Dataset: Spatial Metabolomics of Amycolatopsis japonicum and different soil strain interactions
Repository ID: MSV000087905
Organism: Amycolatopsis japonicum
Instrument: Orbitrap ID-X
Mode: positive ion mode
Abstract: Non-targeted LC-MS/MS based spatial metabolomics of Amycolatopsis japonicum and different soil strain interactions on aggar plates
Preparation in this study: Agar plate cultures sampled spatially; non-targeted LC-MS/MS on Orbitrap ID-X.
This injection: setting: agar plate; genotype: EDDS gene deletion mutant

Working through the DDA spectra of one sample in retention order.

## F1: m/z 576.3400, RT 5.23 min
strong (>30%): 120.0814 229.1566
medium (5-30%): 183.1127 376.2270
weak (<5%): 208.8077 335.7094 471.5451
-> Not annotated.

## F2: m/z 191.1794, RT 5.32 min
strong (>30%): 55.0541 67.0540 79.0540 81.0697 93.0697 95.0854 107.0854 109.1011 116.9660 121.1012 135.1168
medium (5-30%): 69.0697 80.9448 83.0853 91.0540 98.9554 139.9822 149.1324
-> Ion formula C14H23+; adduct and structure open. (p = 1.00)

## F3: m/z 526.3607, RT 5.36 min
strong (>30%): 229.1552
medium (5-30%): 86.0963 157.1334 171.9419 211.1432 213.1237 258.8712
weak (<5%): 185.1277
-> Ion formula C26H48N5O6+; adduct and structure open. Class: Polypeptides. (p = 0.99)

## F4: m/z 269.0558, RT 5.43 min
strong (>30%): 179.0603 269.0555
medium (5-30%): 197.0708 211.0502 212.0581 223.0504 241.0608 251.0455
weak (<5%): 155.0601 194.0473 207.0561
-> Tentative: Phenazine-1,6-dicarboxylic acid (C14H8N2O4, [M+H]+), c1ccc(C(=O)O)c2nc3cccc(C(=O)O)c3nc12, or a close isomer. (Organoheterocyclic compounds > Diazanaphthalenes)

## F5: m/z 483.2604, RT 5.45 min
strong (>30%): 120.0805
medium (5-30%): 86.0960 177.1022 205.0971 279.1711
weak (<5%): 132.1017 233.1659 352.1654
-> Ion C26H35N4O5+, likely [M+H]+ of C26H34N4O5; structure open. Class: Polypeptides. (p = 1.00)

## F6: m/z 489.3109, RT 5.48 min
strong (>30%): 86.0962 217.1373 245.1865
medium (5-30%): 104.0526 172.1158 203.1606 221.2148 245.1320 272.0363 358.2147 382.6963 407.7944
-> Ion C23H45N4O5S+, likely [M+H]+ of C23H44N4O5S; structure open. (p = 0.96)

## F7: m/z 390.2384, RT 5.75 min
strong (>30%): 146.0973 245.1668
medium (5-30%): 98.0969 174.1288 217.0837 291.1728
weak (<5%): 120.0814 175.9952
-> Unassigned.

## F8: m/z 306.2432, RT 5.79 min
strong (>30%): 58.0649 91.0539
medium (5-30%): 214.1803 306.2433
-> Ion C19H32NO2+, likely [M]+ of C19H32NO2; structure open. Class: Benzene and substituted derivatives. (p = 0.98).
Ranked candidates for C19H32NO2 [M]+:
C[N+](C)(CCCCCCCCCC(=O)O)Cc1ccccc1 (in silico) (0.21)
not listed (0.79)

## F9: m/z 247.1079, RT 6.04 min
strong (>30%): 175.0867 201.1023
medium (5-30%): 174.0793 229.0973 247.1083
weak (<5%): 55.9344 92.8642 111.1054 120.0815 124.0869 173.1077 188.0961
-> Ion C13H15N2O3+, likely [M+H]+ of C13H14N2O3; structure open. (p = 0.97).
Ranked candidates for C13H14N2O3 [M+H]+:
Cc1nc2cccc(OC(C)C(=O)O)c2nc1C (in silico) (0.06)
2-[(6-methoxyquinolin-8-yl)amino]propanoic acid, COc1cc(NC(C)C(=O)O)c2ncccc2c1 (0.04)
not listed (0.90)

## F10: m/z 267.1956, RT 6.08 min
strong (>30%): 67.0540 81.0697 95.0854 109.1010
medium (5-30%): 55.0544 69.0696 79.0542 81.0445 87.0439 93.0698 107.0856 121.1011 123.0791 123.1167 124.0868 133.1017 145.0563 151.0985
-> Ion formula C16H27O3+; adduct and structure open. (p = 0.99)

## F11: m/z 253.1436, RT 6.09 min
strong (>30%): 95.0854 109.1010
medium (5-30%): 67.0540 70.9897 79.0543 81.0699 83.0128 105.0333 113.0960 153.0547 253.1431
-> Ion C14H21O4+, likely [M+H]+ of C14H20O4; structure open. (p = 0.86).
Ranked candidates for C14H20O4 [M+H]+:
4-hydroxy-3-methyl-6-[(5R)-5-methyl-6-oxoheptyl]pyran-2-one, CC(=O)C(C)CCCCc1cc(O)c(C)c(=O)o1 (0.44)
not listed (0.56)

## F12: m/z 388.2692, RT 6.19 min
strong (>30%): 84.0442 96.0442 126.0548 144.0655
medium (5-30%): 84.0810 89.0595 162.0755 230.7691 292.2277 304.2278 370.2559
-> Ion formula C20H38NO6+; adduct and structure open. (p = 0.96)

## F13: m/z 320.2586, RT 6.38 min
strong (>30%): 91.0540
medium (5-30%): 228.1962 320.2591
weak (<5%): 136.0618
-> Ion C20H34NO2+, likely [M]+ of C20H34NO2; structure open. (p = 0.84).
Ranked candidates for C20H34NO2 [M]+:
C[N+](C)(CCCCCCCCCCC(=O)O)Cc1ccccc1 (in silico) (0.20)
not listed (0.80)

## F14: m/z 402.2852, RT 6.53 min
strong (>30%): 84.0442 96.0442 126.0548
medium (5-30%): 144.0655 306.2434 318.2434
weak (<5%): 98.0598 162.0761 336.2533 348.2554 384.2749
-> Ion formula C21H40NO6+; adduct and structure open. (p = 1.00)

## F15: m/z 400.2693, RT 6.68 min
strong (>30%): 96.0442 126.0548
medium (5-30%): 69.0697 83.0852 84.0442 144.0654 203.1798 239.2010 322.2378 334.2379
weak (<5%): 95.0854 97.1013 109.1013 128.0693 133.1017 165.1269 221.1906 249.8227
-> Ion formula C21H38NO6+; adduct and structure open. (p = 0.97)

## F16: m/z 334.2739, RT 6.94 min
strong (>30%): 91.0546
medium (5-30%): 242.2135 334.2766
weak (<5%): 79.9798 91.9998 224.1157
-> Ion formula C21H36NO2+; adduct and structure open. (p = 0.98)

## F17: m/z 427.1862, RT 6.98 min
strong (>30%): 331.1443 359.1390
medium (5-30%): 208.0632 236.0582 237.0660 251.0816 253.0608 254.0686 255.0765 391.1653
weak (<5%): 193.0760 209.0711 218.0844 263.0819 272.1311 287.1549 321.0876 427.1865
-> Ion C23H27N2O6+, likely [M+H]+ of C23H26N2O6; structure open. (p = 1.00)

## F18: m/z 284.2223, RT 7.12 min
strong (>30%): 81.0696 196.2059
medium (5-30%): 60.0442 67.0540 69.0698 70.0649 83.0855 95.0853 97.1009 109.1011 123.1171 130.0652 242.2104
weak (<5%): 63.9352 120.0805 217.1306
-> Ion C16H30NO3+, likely [M+H]+ of C16H29NO3; structure open. Class: Carboxylic acids and derivatives. (p = 0.84).
Ranked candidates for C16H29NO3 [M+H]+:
CCCCC=CCCCCCCC(NC(C)=O)C(=O)O (in silico) (0.14)
not listed (0.86)

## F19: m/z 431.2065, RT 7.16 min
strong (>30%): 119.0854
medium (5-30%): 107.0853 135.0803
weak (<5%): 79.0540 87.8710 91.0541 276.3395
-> Ion formula C24H31O7+; adduct and structure open. (p = 0.98)

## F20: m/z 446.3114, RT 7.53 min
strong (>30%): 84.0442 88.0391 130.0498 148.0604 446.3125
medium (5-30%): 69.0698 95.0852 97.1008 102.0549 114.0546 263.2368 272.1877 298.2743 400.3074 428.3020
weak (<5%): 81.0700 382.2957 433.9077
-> Ion C23H44NO7+, likely [M+H]+ of C23H43NO7; structure open. Class: Carboxylic acids and derivatives. (p = 0.97).
Ranked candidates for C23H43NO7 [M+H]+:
CCCCCCCCC(O)C(O)CCCCCCCC(=O)NC(CCC(=O)O)C(=O)O (in silico) (0.06)
O=C(O)CCC(NC(=O)CC(O)CCCCCCCCCCCCCCCO)C(=O)O (in silico) (0.05)
CCCCCC(OC(=O)CCC(N)C(=O)O)C(O)CCCCCCCCCCC(=O)O (0.05)
not listed (0.84)

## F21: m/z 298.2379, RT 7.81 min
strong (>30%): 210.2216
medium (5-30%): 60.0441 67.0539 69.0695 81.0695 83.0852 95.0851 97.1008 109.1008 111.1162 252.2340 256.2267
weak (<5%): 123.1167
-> Ion C17H32NO3+, likely [M+H]+ of C17H31NO3; structure open. Class: Carboxylic acids and derivatives. (p = 0.97)

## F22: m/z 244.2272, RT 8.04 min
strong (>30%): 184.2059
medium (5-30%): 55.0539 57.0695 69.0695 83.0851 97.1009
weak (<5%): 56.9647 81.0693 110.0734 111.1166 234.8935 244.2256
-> Ion C14H30NO2+, likely [M+H]+ of C14H29NO2; structure open. (p = 0.98)

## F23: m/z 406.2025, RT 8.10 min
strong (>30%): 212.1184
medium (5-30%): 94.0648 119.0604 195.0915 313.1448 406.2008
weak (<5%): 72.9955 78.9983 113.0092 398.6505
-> Ion formula C26H24N5+; adduct and structure open. (p = 0.98)

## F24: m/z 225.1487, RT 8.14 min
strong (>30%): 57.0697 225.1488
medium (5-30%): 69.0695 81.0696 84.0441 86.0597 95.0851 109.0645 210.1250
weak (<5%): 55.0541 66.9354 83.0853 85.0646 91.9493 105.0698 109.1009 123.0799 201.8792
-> Ion C13H21O3+, likely [M+H]+ of C13H20O3; structure open. Class: Pyrans. (p = 0.97)

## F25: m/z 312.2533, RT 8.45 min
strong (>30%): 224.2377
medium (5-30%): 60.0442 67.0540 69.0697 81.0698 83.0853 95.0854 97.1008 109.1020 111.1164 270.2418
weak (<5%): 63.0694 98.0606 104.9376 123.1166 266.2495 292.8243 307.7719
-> Ion C18H34NO3+, likely [M+H]+ of C18H33NO3; structure open. Class: Carboxylic acids and derivatives. (p = 0.73).
Ranked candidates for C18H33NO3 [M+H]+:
CCCCCCC=CCCCCCCC(NC(C)=O)C(=O)O (in silico) (0.16)
not listed (0.84)

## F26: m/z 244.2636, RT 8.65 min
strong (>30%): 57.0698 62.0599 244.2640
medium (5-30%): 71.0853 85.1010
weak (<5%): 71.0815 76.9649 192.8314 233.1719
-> Ion C15H34NO+, likely [M+H]+ of C15H33NO; structure open. (p = 0.96).
Ranked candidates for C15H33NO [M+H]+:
2-(tridecan-2-ylamino)ethanol, CCCCCCCCCCCC(C)NCCO (0.15)
not listed (0.85)

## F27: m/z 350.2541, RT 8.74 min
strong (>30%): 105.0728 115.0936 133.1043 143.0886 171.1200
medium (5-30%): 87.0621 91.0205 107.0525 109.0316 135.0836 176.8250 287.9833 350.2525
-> No confident match or formula.

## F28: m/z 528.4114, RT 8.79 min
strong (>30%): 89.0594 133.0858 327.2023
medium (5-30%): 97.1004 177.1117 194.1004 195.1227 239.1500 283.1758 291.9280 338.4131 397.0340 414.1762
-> Ion C26H58NO9+, likely [M+NH4]+ of C26H54O9; structure open. (p = 0.94).
Ranked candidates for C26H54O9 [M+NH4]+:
CCCCCCCCCCC(O)COCCOCCOCCOCCOCCOCCOCCO (0.15)
OCCCCCCCCCCCCOCCOCCOCCOCCOCCOCCOCCO (in silico) (0.05)
CCCCCCCCCCCC(O)OCCOCCOCCOCCOCCOCCOCCO (in silico) (0.03)
not listed (0.77)

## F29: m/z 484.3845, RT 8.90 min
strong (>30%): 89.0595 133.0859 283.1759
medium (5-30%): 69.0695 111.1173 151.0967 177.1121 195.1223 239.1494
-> Ion C24H54NO8+, likely [M+NH4]+ of C24H50O8; structure open. (p = 0.97).
Ranked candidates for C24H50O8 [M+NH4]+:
OCCCCCCCCCCCCOCCOCCOCCOCCOCCOCCO (0.26)
CCCCCCCCCCC(O)COCCOCCOCCOCCOCCOCCO (0.06)
not listed (0.68)
